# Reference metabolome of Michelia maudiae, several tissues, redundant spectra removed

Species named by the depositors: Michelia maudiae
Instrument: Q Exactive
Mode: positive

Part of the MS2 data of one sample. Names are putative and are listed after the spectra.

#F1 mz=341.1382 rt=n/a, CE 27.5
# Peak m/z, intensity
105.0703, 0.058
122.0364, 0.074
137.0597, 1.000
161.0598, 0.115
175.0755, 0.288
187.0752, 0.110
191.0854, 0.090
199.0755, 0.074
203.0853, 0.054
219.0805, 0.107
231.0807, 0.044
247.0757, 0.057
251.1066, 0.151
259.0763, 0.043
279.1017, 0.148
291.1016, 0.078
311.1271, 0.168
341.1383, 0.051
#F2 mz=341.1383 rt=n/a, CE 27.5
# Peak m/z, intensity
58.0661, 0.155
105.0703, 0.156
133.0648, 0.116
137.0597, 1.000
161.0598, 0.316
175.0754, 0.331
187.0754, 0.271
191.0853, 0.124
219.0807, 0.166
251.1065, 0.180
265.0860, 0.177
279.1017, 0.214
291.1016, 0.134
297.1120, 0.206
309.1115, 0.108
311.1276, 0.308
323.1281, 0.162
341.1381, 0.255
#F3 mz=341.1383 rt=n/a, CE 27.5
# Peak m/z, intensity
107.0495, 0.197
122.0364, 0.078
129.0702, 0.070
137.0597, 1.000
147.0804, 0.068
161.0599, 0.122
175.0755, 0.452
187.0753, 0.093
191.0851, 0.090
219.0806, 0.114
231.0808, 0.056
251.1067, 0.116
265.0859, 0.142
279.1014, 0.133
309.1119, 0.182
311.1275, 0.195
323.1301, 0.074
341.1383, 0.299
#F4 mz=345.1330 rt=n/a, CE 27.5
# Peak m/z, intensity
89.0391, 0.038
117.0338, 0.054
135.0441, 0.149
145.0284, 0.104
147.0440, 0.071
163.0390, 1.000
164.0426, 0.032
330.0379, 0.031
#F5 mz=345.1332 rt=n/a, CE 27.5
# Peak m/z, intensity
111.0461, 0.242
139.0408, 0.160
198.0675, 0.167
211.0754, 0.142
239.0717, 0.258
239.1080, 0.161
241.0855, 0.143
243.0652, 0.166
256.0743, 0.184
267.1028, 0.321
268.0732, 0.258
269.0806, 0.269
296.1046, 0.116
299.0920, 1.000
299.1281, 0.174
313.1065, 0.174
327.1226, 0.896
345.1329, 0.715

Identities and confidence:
F1 (341.1382): Ion formula C20H21O5+; adduct and structure open. Estimated probability 1.00.
Assigned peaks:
341.1383 C20H21O5+ (precursor)
311.1271 C19H19O4+ (loss of CH2O)
291.1016 C19H15O3+ (loss of CH6O2)
279.1017 C18H15O3+ (loss of C2H6O2)
259.0763 C18H11O2+ (loss of C2H10O3)
251.1066 C17H15O2+ (loss of C3H6O3)
247.0757 C17H11O2+ (loss of C3H10O3)
231.0807 C17H11O+
219.0805 C16H11O+
203.0853 C16H11+
199.0755 C13H11O2+
191.0854 C15H11+
187.0752 C12H11O2+
175.0755 C11H11O2+
161.0598 C10H9O2+
137.0597 C8H9O2+
105.0703 C8H9+
F2 (341.1383): Ion formula C20H21O5+; adduct and structure open. Estimated probability 1.00.
Assigned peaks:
341.1381 C20H21O5+ (precursor)
323.1281 C20H19O4+ (loss of H2O)
311.1276 C19H19O4+ (loss of CH2O)
309.1115 C19H17O4+ (loss of CH4O)
297.1120 C18H17O4+ (loss of C2H4O)
291.1016 C19H15O3+ (loss of CH6O2)
279.1017 C18H15O3+ (loss of C2H6O2)
265.0860 C17H13O3+ (loss of C3H8O2)
251.1065 C17H15O2+ (loss of C3H6O3)
219.0807 C16H11O+
191.0853 C15H11+
187.0754 C12H11O2+
175.0754 C11H11O2+
161.0598 C10H9O2+
137.0597 C8H9O2+
133.0648 C9H9O+
105.0703 C8H9+
F3 (341.1383): Ion formula C20H21O5+; adduct and structure open.
Assigned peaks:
341.1383 C20H21O5+ (precursor)
311.1275 C19H19O4+ (loss of CH2O)
309.1119 C19H17O4+ (loss of CH4O)
279.1014 C18H15O3+ (loss of C2H6O2)
265.0859 C17H13O3+ (loss of C3H8O2)
251.1067 C17H15O2+ (loss of C3H6O3)
231.0808 C17H11O+
219.0806 C16H11O+
191.0851 C15H11+
187.0753 C12H11O2+
175.0755 C11H11O2+
161.0599 C10H9O2+
147.0804 C10H11O+
137.0597 C8H9O2+
129.0702 C10H9+
107.0495 C7H7O+
F4 (345.1330): Best ion formula, uncertain: C19H21O6+. Likely class: Cinnamic acids and derivatives. Estimated probability 0.87.
Assigned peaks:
163.0390 C9H7O3+
147.0440 C9H7O2+
145.0284 C9H5O2+
135.0441 C8H7O2+
117.0338 C8H5O+
Chance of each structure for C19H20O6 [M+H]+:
CC(C)=CC1CC(=CCOC(=O)C=Cc2ccc(O)c(O)c2)C(=O)O1 (in silico), p=0.06
CC(CCc1ccc(O)c(O)c1)OC(=O)C=Cc1ccc(O)c(O)c1, p=0.04
not listed, p=0.90
F5 (345.1332): Likely formula C19H20O6 ([M+H]+, ion C19H21O6+). Likely class: 2-arylbenzofuran flavonoids.
Assigned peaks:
345.1329 C19H21O6+ (precursor)
327.1226 C19H19O5+ (loss of H2O)
313.1065 C18H17O5+ (loss of CH4O)
299.1281 C18H19O4+ (loss of CH2O2)
299.0920 C17H15O5+ (loss of C2H6O)
296.1046 C18H16O4+•
269.0806 C16H13O4+ (loss of C3H8O2)
268.0732 C16H12O4+•
267.1028 C17H15O3+ (loss of C2H6O3)
256.0743 C15H12O4+•
243.0652 C14H11O4+
241.0855 C15H13O3+
211.0754 C14H11O2+
198.0675 C13H10O2+•
